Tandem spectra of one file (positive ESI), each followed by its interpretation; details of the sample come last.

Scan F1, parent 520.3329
89.060,"64.7" "C4H9O2+ (*CCOCCO)" | 133.086,"100.0" "C6H13O3+ (*CCOCCOCCO)" | 134.089,"11.1" | 177.111,"29.1" "C8H17O4+ (*CCOCCOCCOCCO)" | 499.141,"6.6" | 503.303,"10.9"
Interpretation: undecaethylene glycol, C22H46O12, [M+NH4]+, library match (level 2). SMILES OCCOCCOCCOCCOCCOCCOCCOCCOCCOCCOCCO. Compound class: Organic oxygen compounds > Organooxygen compounds. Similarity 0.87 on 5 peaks. Observed at 200 s.

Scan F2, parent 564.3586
89.059,"57.1" "C4H9O2+ (*CCOCCO)" | 133.086,"100.0" "C6H13O3+ (*CCOCCOCCO)" | 175.098,"7.2" | 177.113,"49.0" "C8H17O4+ (*CCOCCOCCOCCO)" | 265.160,"8.7" | 309.194,"6.3" | 547.333,"19.0" "C24H51O13+ (loss of NH3)" | 564.355,"8.8" "C24H54NO13+ precursor"
Interpretation: [M+NH4]+ of C24H50O13: dodecaethylene glycol, OCCOCCOCCOCCOCCOCCOCCOCCOCCOCCOCCOCCO. Class: Organooxygen compounds. Observed at 205 s.
Chance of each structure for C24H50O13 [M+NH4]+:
0.95 dodecaethylene glycol, OCCOCCOCCOCCOCCOCCOCCOCCOCCOCCOCCOCCO
0.05 other

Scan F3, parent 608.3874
87.046,"7.6" | 89.060,"75.2" "C4H9O2+" | 90.064,"11.1" | 131.072,"9.3" | 133.086,"100.0" "C6H13O3+" | 177.113,"61.3" "C8H17O4+" | 221.138,"7.9" "C10H21O5+" | 591.357,"30.4"
Interpretation: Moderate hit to HO-PEG13-OH, C(COCCOCCOCCO)OCCOCCOCCOCCOCCOCCOCCOCCOCCO; C26H54O14 as [M+NH4]+. The formula is firmer than the structure. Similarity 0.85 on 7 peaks. Observed at 210 s.

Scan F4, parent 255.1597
95.086,"23.8" "C7H11+" | 107.086,"36.3" "C8H11+" | 109.102,"100.0" "C8H13+" | 111.081,"43.0" "C7H11O+" | 121.102,"14.7" "C9H13+" | 123.117,"23.5" "C9H15+" | 125.096,"36.2" "C8H13O+" | 135.081,"43.8" "C9H11O+" | 135.118,"14.7" "C10H15+" | 137.097,"37.8" "C9H13O+" | 139.075,"63.8" "C8H11O2+" | 149.133,"86.6" "C11H17+" | 151.149,"70.6" "C11H19+" | 153.091,"18.0" "C9H13O2+" | 167.143,"63.5" "C11H19O+ (loss of C3H4O3)" | 191.144,"26.2" | 195.138,"74.2" "C12H19O2+ (loss of C2H4O2)" | 196.142,"14.3"
Interpretation: The ion is C14H23O4+. Observed at 306 s.

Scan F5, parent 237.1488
105.071,"13.2" "C8H9+" | 107.085,"31.2" "C8H11+" | 109.065,"40.2" "C7H9O+" | 109.102,"22.5" "C8H13+" | 121.101,"25.4" "C9H13+" | 123.082,"12.3" | 131.087,"16.8" | 133.100,"14.1" "C10H13+" | 135.081,"41.9" "C9H11O+" | 137.094,"19.1" | 149.096,"12.2" "C10H13O+ (loss of C4H8O2)" | 149.136,"14.6" | 158.109,"28.5" "C12H14+•" | 173.135,"19.3" | 177.127,"12.9" "C12H17O+ (loss of C2H4O2)" | 183.103,"12.9" | 191.143,"100.0" "C13H19O+ (loss of CH2O2)" | 201.127,"14.8" "C14H17O+ (loss of 2 H2O)"
Interpretation: Likely formula C14H20O3 ([M+H]+, ion C14H21O3+). Observed at 307 s.

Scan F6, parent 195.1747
83.051,"9.6" | 107.050,"11.3" | 109.065,"24.6" "C7H9O+ (loss of C6H14)" | 121.101,"5.3" "C9H13+ (loss of C4H10O)" | 123.079,"4.7" | 124.088,"32.8" | 135.044,"10.5" | 139.112,"100.0" "C9H15O+ (loss of C4H8)" | 140.115,"14.4"
Interpretation: The ion is C13H23O+. Observed at 383 s.

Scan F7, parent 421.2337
141.088,"4.3" "C6H14NaO2+" | 146.982,"64.7" "C2H5NaO4P+" | 203.046,"9.2" | 221.056,"28.9" | 321.144,"77.6" "C12H27NaO6P+" | 322.146,"8.6" | 323.148,"4.1" | 421.233,"100.0" "C18H39NaO7P+ precursor"
Interpretation: Likely formula C18H39O7P ([M+Na]+, ion C18H39NaO7P+). Class: Organic phosphoric acids and derivatives. Observed at 413 s.
Chance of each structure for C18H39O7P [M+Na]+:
0.17 Tri(butoxyethyl)phosphate, CCCCOCCOP(=O)(OCCOCCCC)OCCOCCCC
0.83 other

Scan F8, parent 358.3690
88.076,"5.5" "C4H10NO+" | 102.091,"8.1" "C5H12NO+" | 106.089,"6.2" | 340.359,"14.6" "C22H46NO+ (loss of H2O)" | 358.369,"100.0" "C22H48NO2+ precursor"
Interpretation: The ion is C22H48NO2+. Class: Organonitrogen compounds. Observed at 434 s.
Chance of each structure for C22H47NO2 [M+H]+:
0.45 Stearyldiethanolamine, CCCCCCCCCCCCCCCCCCN(CCO)CCO
0.55 other

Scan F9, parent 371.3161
71.085,"4.5" "C5H11+" | 83.049,"12.8" "C5H7O+" | 101.060,"92.2" "C5H9O2+" | 102.062,"5.5" | 111.044,"76.4" "C6H7O2+" | 112.047,"5.8" | 129.055,"100.0" "C6H9O3+" | 130.058,"8.2" | 147.065,"5.3" "C6H11O4+"
Interpretation: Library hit: Di(2-ethylhexyl) adipate; C22H42O4; [M+H]+; C(C)C(CCCC)COC(=O)CCCCC(=O)OCC(CC)CCCC. Belongs to Lipids and lipid-like molecules / Fatty Acyls. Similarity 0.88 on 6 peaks. Observed at 555 s.

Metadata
Acquired on: maXis
Sample metadata: method: C18 positive ESI maXis; run type: blank
Data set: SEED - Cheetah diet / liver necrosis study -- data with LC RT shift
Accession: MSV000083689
